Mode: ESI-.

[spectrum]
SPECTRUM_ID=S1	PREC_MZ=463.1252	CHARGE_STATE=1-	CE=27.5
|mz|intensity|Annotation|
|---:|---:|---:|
|115.0511|5||
|125.0244|67|C6H5O3-|
|130.0621|5||
|130.0876|7||
|149.0248|7|C8H5O3-|
|151.0038|9||
|178.9986|8||
|257.0820|4|C15H13O4-|
|268.0380|23||
|273.0771|33|C15H13O5-|
|283.0616|38|C16H11O5-|
|301.0721|15|C16H13O6-|
|463.1255|100|C22H23O11- precursor|
Result: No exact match. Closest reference: Hovetrichoside C, O=C1c2c(OC3OC(CO)C(O)C(O)C3O)cc(O)cc2OC1(O)Cc1ccc(O)cc1 ([M-H]- 449.1089), shifted by +14.0157 (+CH2). That gives C22H24O11 ([M-H]-). The scaffold is a hypothesis.

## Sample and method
Study organism: Astragalus membranaceus
Mass spectrometer: Q Exactive
Data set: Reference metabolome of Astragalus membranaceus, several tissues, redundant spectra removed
